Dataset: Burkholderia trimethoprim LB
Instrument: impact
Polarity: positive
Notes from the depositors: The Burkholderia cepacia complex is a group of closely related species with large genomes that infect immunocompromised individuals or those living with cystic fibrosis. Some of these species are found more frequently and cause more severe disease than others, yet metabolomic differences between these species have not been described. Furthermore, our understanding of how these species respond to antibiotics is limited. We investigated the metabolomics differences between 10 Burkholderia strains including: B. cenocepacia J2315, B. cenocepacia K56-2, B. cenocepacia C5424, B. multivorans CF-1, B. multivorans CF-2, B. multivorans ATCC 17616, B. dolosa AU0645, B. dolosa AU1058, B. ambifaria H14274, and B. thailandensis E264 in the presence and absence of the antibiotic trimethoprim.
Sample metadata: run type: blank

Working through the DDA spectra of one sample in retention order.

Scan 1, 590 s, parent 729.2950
195.0627:192 = C8H12NaO4+ | 281.0994:652 = C12H18NaO6+ | 299.1097:185 = C12H20NaO7+ | 367.1358:521 = C16H24NaO8+ | 368.1399:93 | 385.1477:217 | 453.1722:261 = C20H30NaO10+ | 471.1832:152 = C20H32NaO11+ |
539.2097:117 | 729.2924:1000 = precursor
Interpretation: C32H50NaO17+; most likely C32H50O17 as [M+Na]+. No structure assigned. Class: Carboxylic acids and derivatives. Confidence 0.99.
Ranked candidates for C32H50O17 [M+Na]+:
- CC(O)CC(=O)OC(C)CC(=O)OC(C)CC(=O)OC(C)CC(=O)OC(C)CC(=O)OC(C)CC(=O)OC(C)CC(=O)OC(C)CC(=O)O (in silico) (23%)
- none of these (77%)

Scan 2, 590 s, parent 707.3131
69.0332:714 = C4H5O+ | 87.0440:167 = C4H7O2+ | 155.0699:1000 = C8H11O3+ | 173.0806:189 = C8H13O4+ | 241.1066:210 = C12H17O5+ | 259.1171:300 = C12H19O6+ | 327.1421:139 | 345.1543:415 = C16H25O8+ |
431.1898:216 = C20H31O10+ | 517.2293:133 = C24H37O12+
Interpretation: C32H51O17+; most likely C32H50O17 as [M+H]+. No structure assigned. Confidence 1.00.
Ranked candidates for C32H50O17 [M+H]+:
- CC(O)CC(=O)OC(C)CC(=O)OC(C)CC(=O)OC(C)CC(=O)OC(C)CC(=O)OC(C)CC(=O)OC(C)CC(=O)OC(C)CC(=O)O (in silico) (22%)
- none of these (78%)

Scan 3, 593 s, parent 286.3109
128.1432:260 = C8H18N+ | 129.1468:24 | 146.1542:35 = C8H20NO+ | 186.2221:262 = C12H28N+ | 187.2252:32 | 286.3107:1000 = precursor
Interpretation: Ion formula C18H40NO+; adduct and structure open. Confidence 1.00.
Ranked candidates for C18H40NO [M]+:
- decyl-(6-hydroxyhexyl)-dimethylazanium, CCCCCCCCCC[N+](C)(C)CCCCCCO (13%)
- none of these (87%)

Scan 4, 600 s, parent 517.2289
69.0332:501 = C4H5O+ | 155.0701:1000 = C8H11O3+ | 156.0736:85 | 241.1077:163 = C12H17O5+ | 259.1169:50 = C12H19O6+
Interpretation: C24H37O12+; most likely C24H36O12 as [M+H]+. No structure assigned. Confidence 0.94.
Ranked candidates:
- CC1CC(=O)OC(C)CC(=O)OC(C)CC(=O)OC(C)CC(=O)OC(C)CC(=O)OC(C)CC(=O)O1 as [M+H]+ (49%)
- CC(O)CC(=O)OC(C)CC(=O)OC(C)CC(=O)OC(C)CC(=O)OC(C)CC(=O)OC(C)CC(=O)O as [M+H-H2O]+ (13%)
- CCC1OC(=O)C(CC)OC(=O)C(CC)OC(=O)C(CC)OC(=O)C(CC)OC(=O)C(CC)OC1=O as [M+H]+ (3%)
- none of these (35%)

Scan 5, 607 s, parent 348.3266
91.0540:1000 = C7H7+ | 92.0577:82 | 240.2673:62 | 256.2637:196 = C16H34NO+ | 257.2672:45 | 346.3113:86 | 348.3261:760 = precursor
Interpretation: Ion formula C23H42NO+; adduct and structure open. Class: Benzene and substituted derivatives. Confidence 1.00.

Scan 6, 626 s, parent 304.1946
95.0849:74 = C7H11+ | 102.0549:71 = C4H8NO2+ | 104.0527:598 = C4H10NS+ | 133.0318:319 = C5H9O2S+ from *C(CCSC)C(=O)O | 150.0583:1000 = C5H12NO2S+ from *NC(CCSC)C(=O)O | 151.0616:53 | 155.1433:111 = C10H19O+ from *C(=O)CCCCCCCCC | 256.1915:132 = C14H26NO3+ |
304.1946:84 = precursor
Interpretation: Level 2: C15H29NO3S | [M+H]+ | CCCCCCCCCC(=O)NC(CCSC)C(=O)O

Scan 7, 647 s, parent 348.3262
84.0809:60 = C5H10N+ | 91.0541:1000 = C7H7+ | 92.0576:109 | 95.0858:67 = C7H11+ | 97.1013:41 = C7H13+ | 136.1117:46 = C9H14N+ | 211.2057:312 = C14H27O+ | 212.2090:61 |
346.3105:699 | 348.3259:732 = precursor
Interpretation: Ion formula C23H42NO+; adduct and structure open. Class: Benzene and substituted derivatives. Confidence 1.00.

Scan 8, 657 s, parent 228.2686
128.1436:313 = C8H18N+ | 129.1457:44 | 228.2686:1000 = precursor
Interpretation: Ion formula C15H34N+; adduct and structure open. Class: Organonitrogen compounds. Confidence 1.00.

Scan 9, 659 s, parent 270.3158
156.1745:31 = C10H22N+ | 158.1902:257 = C10H24N+ | 159.1936:31 | 270.3156:1000 = precursor
Interpretation: Ion formula C18H40N+; adduct and structure open. Class: Organonitrogen compounds. Confidence 1.00.

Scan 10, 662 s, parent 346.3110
71.0491:65 = C4H7O+ | 81.0698:68 = C6H9+ | 85.1011:41 = C6H13+ | 91.0543:430 = C7H7+ | 95.0855:124 = C7H11+ | 109.1007:61 = C8H13+ | 136.1124:58 = C9H14N+ | 211.2058:711 = C14H27O+ |
212.2095:116 | 346.3102:1000 = precursor
Interpretation: C23H40NO+; most likely C23H40NO as [M]+. No structure assigned. Class: Benzene and substituted derivatives. Confidence 0.96.
Ranked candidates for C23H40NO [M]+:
- CCCCCCCCCCC(=O)CCC[N+](C)(C)Cc1ccccc1 (in silico) (17%)
- none of these (83%)

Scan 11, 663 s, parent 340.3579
85.0648:90 = C5H9O+ | 91.0543:18 | 95.0854:12 = C7H11+ | 155.1428:23 = C10H19O+ | 184.2061:10 = C12H26N+ | 186.2215:107 = C12H28N+ | 187.2253:13 | 200.2008:83 = C12H26NO+ |
201.2043:13 | 340.3576:1000 = precursor
Interpretation: C22H46NO+; most likely C22H46NO as [M]+. No structure assigned. Confidence 0.88.
Ranked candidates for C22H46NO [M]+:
- CCCCCCCCCC[N+](C)(C)CCCCCCCCC(C)=O (in silico) (19%)
- none of these (81%)

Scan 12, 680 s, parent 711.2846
195.0628:249 = C8H12NaO4+ | 281.0995:784 = C12H18NaO6+ | 282.1031:87 | 367.1364:635 = C16H24NaO8+ | 368.1399:107 | 453.1732:321 = C20H30NaO10+ | 454.1761:75 | 539.2103:123 |
625.2466:69 | 711.2831:1000 = precursor
Interpretation: Ion formula C32H48NaO16+; adduct and structure open. Confidence 0.99.

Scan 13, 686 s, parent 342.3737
71.0849:48 = C5H11+ | 83.0856:156 = C6H11+ | 97.1014:88 = C7H13+ | 99.0804:141 = C6H11O+ | 155.1432:203 = C10H19O+ | 156.1463:47 | 186.2215:508 = C12H28N+ | 187.2244:73 |
340.3580:342 | 342.3730:1000 = precursor
Interpretation: C22H48NO+; most likely C22H48NO as [M]+. No structure assigned. Confidence 0.79.
Ranked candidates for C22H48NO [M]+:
- CCCCCCCCCC[N+](C)(C)CCCCCCCCCCO (in silico) (20%)
- none of these (80%)

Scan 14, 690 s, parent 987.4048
281.0988:57 = C12H18NaO6+ | 304.3006:26 | 367.1366:55 = C16H24NaO8+ | 453.1736:73 | 471.1831:25 = C20H32NaO11+ | 539.2104:61 | 557.2203:37 | 625.2463:46 |
711.2803:36 = C32H48NaO16+ | 987.4032:1000 = precursor
Interpretation: C44H68NaO23+; most likely C44H68O23 as [M+Na]+. No structure assigned. Class: Carboxylic acids and derivatives. Confidence 0.96.
Ranked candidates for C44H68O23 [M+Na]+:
- CC(O)CC(=O)OC(C)CC(=O)OC(C)CC(=O)OC(C)CC(=O)OC(C)CC(=O)OC(C)CC(=O)OC(C)CC(=O)OC(C)CC(=O)OC(C)CC(=O)OC(C)CC(=O)OC(C)CC(=O)O (in silico) (20%)
- none of these (80%)

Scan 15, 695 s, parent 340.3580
71.0854:94 = C5H11+ | 83.0853:39 = C6H11+ | 85.0645:26 = C5H9O+ | 91.0538:33 | 95.0858:38 = C7H11+ | 99.0803:296 = C6H11O+ | 155.1430:545 = C10H19O+ | 156.1462:68 |
186.2217:145 = C12H28N+ | 340.3574:1000 = precursor
Interpretation: Ion formula C22H46NO+; adduct and structure open. Confidence 0.99.

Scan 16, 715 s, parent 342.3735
69.0701:15 = C5H9+ | 83.0850:14 = C6H11+ | 97.1014:8 = C7H13+ | 184.2060:50 = C12H26N+ | 185.2103:7 | 186.2215:105 = C12H28N+ | 187.2245:16 | 202.2168:31 = C12H28NO+ |
340.3590:7 | 342.3730:1000 = precursor
Interpretation: C22H48NO+; most likely C22H48NO as [M]+. No structure assigned. Confidence 0.90.
Ranked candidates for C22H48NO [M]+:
- CCCCCCCCCC[N+](C)(C)CCCCCCCCCCO (in silico) (21%)
- none of these (79%)

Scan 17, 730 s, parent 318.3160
91.0541:665 = C7H7+ | 92.0576:53 | 226.2530:202 = C15H32N+ | 227.2550:30 | 318.3155:1000 = precursor
Interpretation: Ion formula C22H40N+; adduct and structure open. Class: Benzene and substituted derivatives. Confidence 1.00.
Ranked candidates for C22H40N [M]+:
- Benzalkonium, CCCCCCCCCCCCC[N+](C)(C)Cc1ccccc1 (30%)
- none of these (70%)

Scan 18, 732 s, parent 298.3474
71.0854:8 = C5H11+ | 156.1747:16 = C10H22N+ | 158.1903:154 = C10H24N+ | 159.1934:18 | 184.2060:17 = C12H26N+ | 186.2216:163 = C12H28N+ | 187.2250:23 | 298.3474:1000 = precursor
Interpretation: Ion formula C20H44N+; adduct and structure open. Class: Organonitrogen compounds. Confidence 1.00.

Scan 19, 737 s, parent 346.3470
91.0541:523 = C7H7+ | 92.0586:36 | 136.1120:21 = C9H14N+ | 142.1584:24 = C9H20N+ | 156.1747:341 = C10H22N+ | 157.1777:38 | 254.2843:290 = C17H36N+ | 255.2894:63 |
346.3468:1000 = precursor
Interpretation: Ion formula C24H44N+; adduct and structure open. Class: Benzene and substituted derivatives. Confidence 1.00.

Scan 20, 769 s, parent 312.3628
85.1006:10 = C6H13+ | 170.1913:14 | 172.2058:131 = C11H26N+ | 173.2097:14 | 184.2065:10 = C12H26N+ | 186.2215:132 = C12H28N+ | 187.2251:17 | 312.3620:1000 = precursor
Interpretation: Ion formula C21H46N+; adduct and structure open. Confidence 1.00.

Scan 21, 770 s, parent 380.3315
91.0540:1000 = C7H7+ | 92.0575:80 | 134.0964:218 = C9H12N+ | 181.0998:87 | 288.2683:203 = C20H34N+ | 289.2718:42 | 380.3307:902 = precursor
Interpretation: C27H42N+; most likely C27H42N as [M]+. No structure assigned. Confidence 0.98.
Ranked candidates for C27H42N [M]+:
- dibenzyl-dodecyl-methylazanium, CCCCCCCCCCCC[N+](C)(Cc1ccccc1)Cc1ccccc1 (48%)
- none of these (52%)

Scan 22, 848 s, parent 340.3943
186.2215:595 = C12H28N+ | 187.2250:76 | 340.3933:1000 = precursor
Interpretation: Ion formula C23H50N+; adduct and structure open. Class: Organonitrogen compounds. Confidence 1.00.

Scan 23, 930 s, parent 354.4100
184.2067:21 = C12H26N+ | 186.2217:161 = C12H28N+ | 187.2254:24 | 214.2533:157 = C14H32N+ | 215.2560:21 | 354.4094:1000 = precursor
Interpretation: Ion formula C24H52N+; adduct and structure open. Confidence 1.00.

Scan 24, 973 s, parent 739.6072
245.1595:137 | 323.2274:56 | 378.2911:159 | 378.7923:130 | 379.2934:43 | 381.2979:1000 = C21H42NaO4+ | 382.3026:336 | 415.2753:54
Interpretation: Ion formula C42H84NaO8+; adduct and structure open. Confidence 0.97.

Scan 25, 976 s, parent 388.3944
91.0540:717 = C7H7+ | 92.0580:62 | 296.3317:288 = C20H42N+ | 297.3356:64 | 388.3935:1000 = precursor
Interpretation: [M]+ of C27H50N: N-Benzyldimethylstearyl ammonium, CCCCCCCCCCCCCCCCCC[N+](C)(C)Cc1ccccc1, or an isomer much like it. Class: Benzene and substituted derivatives. Confidence 0.96.
Ranked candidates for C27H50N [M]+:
- N-Benzyldimethylstearyl ammonium, CCCCCCCCCCCCCCCCCC[N+](C)(C)Cc1ccccc1 (96%)
- none of these (4%)

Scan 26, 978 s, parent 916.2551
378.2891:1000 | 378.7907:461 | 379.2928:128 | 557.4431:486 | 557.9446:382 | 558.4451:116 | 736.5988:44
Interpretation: No annotation.

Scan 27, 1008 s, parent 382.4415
71.0858:12 = C5H11+ | 186.2216:86 = C12H28N+ | 187.2254:12 | 212.2372:171 = C14H30N+ | 213.2411:12 | 214.2528:144 = C14H32N+ | 215.2564:17 | 242.2845:68 = C16H36N+ |
243.2882:14 | 382.4408:1000 = precursor
Interpretation: Ion formula C26H56N+; adduct and structure open. Confidence 1.00.

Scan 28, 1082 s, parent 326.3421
102.0913:42 = C5H12NO+ | 116.1068:20 = C6H14NO+ | 168.1745:25 = C11H22N+ | 172.2059:110 = C11H26N+ | 186.1851:335 = C11H24NO+ | 187.1882:38 | 326.3416:1000 = precursor
Interpretation: C21H44NO+; most likely C21H43NO as [M+H]+. No structure assigned. Class: Fatty Acyls. Confidence 0.94.
Ranked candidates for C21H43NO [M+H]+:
- N-decyl-N-methyldecanamide, CCCCCCCCCCN(C)C(=O)CCCCCCCCC (49%)
- N-decylundecanamide, CCCCCCCCCCNC(=O)CCCCCCCCCC (19%)
- none of these (32%)

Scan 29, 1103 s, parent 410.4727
186.2207:39 = C12H28N+ | 212.2370:75 = C14H30N+ | 214.2527:85 = C14H32N+ | 240.2695:74 = C16H34N+ | 242.2844:67 = C16H36N+ | 270.3154:31 = C18H40N+ | 410.4726:1000 = precursor
Interpretation: Ion formula C28H60N+; adduct and structure open. Class: Organonitrogen compounds. Confidence 1.00.

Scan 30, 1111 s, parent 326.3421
85.1009:30 = C6H13+ | 186.1854:198 = C11H24NO+ | 186.2209:55 = C12H28N+ | 187.1898:31 | 326.3417:1000 = precursor
Interpretation: Ion formula C21H44NO+; adduct and structure open. Confidence 0.99.
Ranked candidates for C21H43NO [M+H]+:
- N-decylundecanamide, CCCCCCCCCCNC(=O)CCCCCCCCCC (11%)
- 2-butyl-2-methyl-N-(5-methylnonan-5-yl)hexanamide, CCCCC(C)(CCCC)NC(=O)C(C)(CCCC)CCCC (5%)
- none of these (84%)
